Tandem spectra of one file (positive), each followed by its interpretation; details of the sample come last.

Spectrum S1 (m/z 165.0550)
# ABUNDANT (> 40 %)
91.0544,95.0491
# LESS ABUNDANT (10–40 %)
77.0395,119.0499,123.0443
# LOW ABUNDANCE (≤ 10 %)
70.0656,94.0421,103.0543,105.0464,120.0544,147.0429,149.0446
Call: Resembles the [M+H-H2O]+ spectrum of Tropic acid (O=C(O)C(CO)c1ccccc1, m/z 149.0597); the precursor differs by +O. Ion formula C9H9O3+. The link is tentative. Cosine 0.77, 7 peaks. Observed at 0.4 min.
Fragment ions: 77.0395 C6H5+ loss of C3H4O3 | 91.0544 C7H7+ loss of C2H2O3 | 95.0491 C6H7O+ loss of C3H2O2 | 103.0543 C8H7+ loss of CH2O3 | 119.0499 C8H7O+ loss of CH2O2 | 123.0443 C7H7O2+ loss of C2H2O | 147.0429 C9H7O2+ loss of H2O

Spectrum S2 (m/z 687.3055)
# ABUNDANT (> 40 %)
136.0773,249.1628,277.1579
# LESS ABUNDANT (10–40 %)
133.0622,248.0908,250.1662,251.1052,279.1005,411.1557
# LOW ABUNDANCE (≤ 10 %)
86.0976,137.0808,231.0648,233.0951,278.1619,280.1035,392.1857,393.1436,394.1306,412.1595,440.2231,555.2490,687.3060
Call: Best formula C35H39FN8O6 as [M+H]+; not identified further. Observed at 2.9 min.
Fragment ions: 86.0976 C5H12N+ | 136.0773 C5H11FNO2+ | 687.3060 precursor

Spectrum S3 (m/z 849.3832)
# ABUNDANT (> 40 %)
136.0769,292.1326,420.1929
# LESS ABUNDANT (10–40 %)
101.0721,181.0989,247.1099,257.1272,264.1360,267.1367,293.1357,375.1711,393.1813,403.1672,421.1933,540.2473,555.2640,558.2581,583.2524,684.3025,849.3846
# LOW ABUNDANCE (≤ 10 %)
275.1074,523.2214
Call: Ion C41H53N8O12+, likely [M+H]+ of C41H52N8O12; structure open. Likely class: Polypeptides. (p = 0.94). Observed at 3.4 min.
Candidates for C41H52N8O12 [M+H]+, with the chance of each: 0.19 CC(O)C(NC(=O)C(Cc1ccc(O)cc1)NC(=O)C(CCC(N)=O)NC(=O)C(CCC(N)=O)NC(=O)C(N)Cc1ccc(O)cc1)C(=O)NC(Cc1ccccc1)C(=O)O (in silico) | 0.81 not listed
Fragment ions: 101.0721 C4H9N2O+ | 136.0769 C8H10NO+ | 849.3846 precursor

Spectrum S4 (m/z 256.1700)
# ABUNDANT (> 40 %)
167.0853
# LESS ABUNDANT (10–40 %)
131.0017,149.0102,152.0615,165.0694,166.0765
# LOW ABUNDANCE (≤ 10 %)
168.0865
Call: The ion is C17H22NO+. Likely class: Benzene and substituted derivatives. (p = 1.00). Observed at 4.2 min.
Fragment ions: 152.0615 C12H8+• | 167.0853 C13H11+ loss of C4H11NO

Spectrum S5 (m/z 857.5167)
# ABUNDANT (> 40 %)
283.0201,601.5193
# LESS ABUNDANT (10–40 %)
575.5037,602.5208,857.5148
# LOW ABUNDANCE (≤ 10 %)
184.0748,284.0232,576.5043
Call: Ion C43H79NaO13P+, likely [M+Na]+ of C43H79O13P; structure open. Likely class: Glycerophospholipids. (p = 0.97). Observed at 7.2 min.

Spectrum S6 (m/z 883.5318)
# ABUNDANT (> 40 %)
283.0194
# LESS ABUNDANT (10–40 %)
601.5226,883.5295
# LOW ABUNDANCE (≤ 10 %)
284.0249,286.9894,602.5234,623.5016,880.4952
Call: Ion C45H81NaO13P+, likely [M+Na]+ of C45H81O13P; structure open. Likely class: Glycerophospholipids. (p = 0.93). Observed at 7.5 min.
Fragment ions: 601.5226 C39H69O4+ | 883.5295 precursor

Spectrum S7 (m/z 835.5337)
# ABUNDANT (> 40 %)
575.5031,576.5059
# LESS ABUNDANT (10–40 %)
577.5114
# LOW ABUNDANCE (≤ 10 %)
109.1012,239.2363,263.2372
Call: Ion C43H80O13P+, likely [M+H]+ of C43H79O13P; structure open. Likely class: Glycerophospholipids. (p = 0.94). Observed at 7.6 min.
Fragment ions: 109.1012 C8H13+ | 239.2363 C16H31O+ | 263.2372 C18H31O+ | 575.5031 C37H67O4+

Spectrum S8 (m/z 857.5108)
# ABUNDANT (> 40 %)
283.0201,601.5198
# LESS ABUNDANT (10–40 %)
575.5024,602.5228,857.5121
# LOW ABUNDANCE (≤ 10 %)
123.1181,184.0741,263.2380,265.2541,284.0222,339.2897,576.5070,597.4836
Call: Ion C43H79NaO13P+, likely [M+Na]+ of C43H79O13P; structure open. Likely class: Glycerophospholipids. (p = 0.95). Observed at 7.8 min.
Fragment ions: 123.1181 C9H15+ | 263.2380 C18H31O+ | 265.2541 C18H33O+ | 857.5121 precursor

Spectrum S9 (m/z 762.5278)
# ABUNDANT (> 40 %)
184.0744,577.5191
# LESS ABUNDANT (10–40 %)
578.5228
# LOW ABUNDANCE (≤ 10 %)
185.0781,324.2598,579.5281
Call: [M+H]+ of PS 34:1, C40H76NO10P (rule-based lipid annotation). Observed at 7.9 min.
Fragment ions: 577.5191 C37H69O4+

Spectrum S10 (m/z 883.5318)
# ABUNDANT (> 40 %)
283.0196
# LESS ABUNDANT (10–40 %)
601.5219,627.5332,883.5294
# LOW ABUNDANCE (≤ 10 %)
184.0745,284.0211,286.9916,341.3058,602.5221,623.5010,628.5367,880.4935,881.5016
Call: Ion C45H81NaO13P+, likely [M+Na]+ of C45H81O13P; structure open. Likely class: Glycerophospholipids. (p = 0.92). Observed at 8.0 min.
Fragment ions: 341.3058 C21H41O3+ | 601.5219 C39H69O4+ | 883.5294 precursor

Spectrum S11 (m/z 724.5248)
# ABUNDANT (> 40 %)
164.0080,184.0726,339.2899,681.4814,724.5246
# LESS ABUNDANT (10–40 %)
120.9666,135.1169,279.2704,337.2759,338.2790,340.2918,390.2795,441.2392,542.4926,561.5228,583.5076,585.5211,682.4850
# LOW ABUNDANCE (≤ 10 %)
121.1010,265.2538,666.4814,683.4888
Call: The ion is C39H76NNaO7P+. Likely class: Glycerophospholipids. (p = 0.90). Observed at 8.1 min.
Fragment ions: 121.1010 C9H13+ | 135.1169 C10H15+ | 164.0080 C2H8NNaO4P+ | 265.2538 C18H33O+ | 279.2704 C19H35O+ | 339.2899 C21H39O3+ | 441.2392 C21H39NaO6P+ | 583.5076 C37H68NaO3+ | 585.5211 C37H70NaO3+ | 681.4814 C37H71NaO7P+ loss of C2H5N | 724.5246 precursor

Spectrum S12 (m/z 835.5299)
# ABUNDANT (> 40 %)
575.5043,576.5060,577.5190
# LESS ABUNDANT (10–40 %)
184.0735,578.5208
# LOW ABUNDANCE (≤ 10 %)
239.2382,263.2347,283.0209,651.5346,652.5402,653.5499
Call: Ion C43H80O13P+, likely [M+H]+ of C43H79O13P; structure open. Likely class: Glycerophospholipids. (p = 0.91). Observed at 8.1 min.
Fragment ions: 184.0735 C9H12O4+• | 239.2382 C16H31O+ | 283.0209 C8H12O9P+ | 575.5043 C37H67O4+ | 577.5190 C37H69O4+ | 651.5346 C36H76O7P+

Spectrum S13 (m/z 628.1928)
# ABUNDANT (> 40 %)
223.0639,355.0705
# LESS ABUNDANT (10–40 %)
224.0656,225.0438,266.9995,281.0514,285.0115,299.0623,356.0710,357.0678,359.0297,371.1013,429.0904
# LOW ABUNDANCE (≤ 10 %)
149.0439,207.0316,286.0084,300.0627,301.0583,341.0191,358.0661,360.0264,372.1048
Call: The ion is best explained as C27H34NO16+. Observed at 8.9 min.
Fragment ions: 149.0439 C5H9O5+ | 223.0639 C14H9NO2+• | 225.0438 C13H7NO3+• | 266.9995 C7H7O11+ | 281.0514 C9H13O10+ | 285.0115 C10H7NO9+• | 299.0623 C9H15O11+ | 341.0191 C6H13O16+ | 355.0705 C8H19O15+ | 357.0678 C11H17O13+ | 359.0297 C16H9NO9+• | 371.1013 C19H17NO7+•

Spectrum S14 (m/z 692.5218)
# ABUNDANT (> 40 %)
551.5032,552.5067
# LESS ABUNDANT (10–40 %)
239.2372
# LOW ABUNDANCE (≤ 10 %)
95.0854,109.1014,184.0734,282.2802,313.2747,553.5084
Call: The ion is C37H75NO8P+. Likely class: Glycerophospholipids. (p = 1.00). Observed at 9.0 min.
Fragment ions: 95.0854 C7H11+ | 109.1014 C8H13+ | 184.0734 C5H15NO4P+ | 239.2372 C16H31O+ | 282.2802 C18H36NO+ | 313.2747 C19H37O3+ | 551.5032 C35H67O4+

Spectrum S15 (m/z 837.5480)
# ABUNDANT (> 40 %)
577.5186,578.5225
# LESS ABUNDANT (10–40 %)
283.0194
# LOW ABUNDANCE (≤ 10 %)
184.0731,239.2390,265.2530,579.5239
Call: Ion C43H82O13P+, likely [M+H]+ of C43H81O13P; structure open. Likely class: Glycerophospholipids. (p = 0.98). Observed at 9.3 min.
Fragment ions: 265.2530 C18H33O+ | 283.0194 C8H12O9P+ | 577.5186 C37H69O4+

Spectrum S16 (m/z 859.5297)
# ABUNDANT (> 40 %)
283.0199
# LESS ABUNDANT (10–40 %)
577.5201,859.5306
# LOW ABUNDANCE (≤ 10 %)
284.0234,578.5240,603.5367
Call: Ion C43H81NaO13P+, likely [M+Na]+ of C43H81O13P; structure open. Likely class: Glycerophospholipids. (p = 0.97). Observed at 10.0 min.

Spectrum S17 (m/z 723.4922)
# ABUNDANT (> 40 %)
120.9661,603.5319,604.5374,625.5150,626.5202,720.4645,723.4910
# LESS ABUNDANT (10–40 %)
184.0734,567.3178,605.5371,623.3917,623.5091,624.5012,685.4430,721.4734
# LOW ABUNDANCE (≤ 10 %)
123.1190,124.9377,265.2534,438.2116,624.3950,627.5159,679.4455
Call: Ion C39H73NaO8P+, likely [M+Na]+ of C39H73O8P; structure open. Likely class: Glycerophospholipids. (p = 0.92). Observed at 10.5 min.
Fragment ions: 184.0734 C9H12O4+• | 265.2534 C18H33O+ | 603.5319 C37H72NaO4+ | 625.5150 C39H70NaO4+ loss of H3PO4 | 723.4910 precursor

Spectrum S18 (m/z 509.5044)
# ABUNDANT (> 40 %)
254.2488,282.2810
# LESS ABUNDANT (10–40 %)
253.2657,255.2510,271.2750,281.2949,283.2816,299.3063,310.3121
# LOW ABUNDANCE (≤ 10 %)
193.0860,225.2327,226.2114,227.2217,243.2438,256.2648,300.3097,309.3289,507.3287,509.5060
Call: Ion C32H65N2O2+, likely [M+H]+ of C32H64N2O2; structure open. Likely class: Fatty Acyls. (p = 0.95). Observed at 10.6 min.
Candidates for C32H64N2O2 [M+H]+, with the chance of each: 0.50 N-[2-(tetradecanoylamino)ethyl]hexadecanamide, CCCCCCCCCCCCCCCC(=O)NCCNC(=O)CCCCCCCCCCCCC | 0.50 not listed
Fragment ions: 225.2327 C14H29N2+ | 243.2438 C14H31N2O+ | 253.2657 C16H33N2+ | 254.2488 C16H32NO+ | 256.2648 C16H34NO+ | 271.2750 C16H35N2O+ | 281.2949 C18H37N2+ | 282.2810 C18H36NO+ | 299.3063 C18H39N2O+ | 309.3289 C20H41N2+ | 310.3121 C20H40NO+ | 509.5060 precursor

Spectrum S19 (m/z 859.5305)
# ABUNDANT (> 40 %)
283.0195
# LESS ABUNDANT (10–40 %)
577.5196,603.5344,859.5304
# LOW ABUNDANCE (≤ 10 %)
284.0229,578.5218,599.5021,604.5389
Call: Ion C43H81NaO13P+, likely [M+Na]+ of C43H81O13P; structure open. Likely class: Glycerophospholipids. (p = 0.97). Observed at 12.2 min.

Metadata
Source: Homo sapiens
MS platform: maXis
Method: Vials
Extract: methanol
Material: saliva
Time: time point 5
Title: SEED - Saliva Metabolomics
Keywords: SEED, Saliva
Accession: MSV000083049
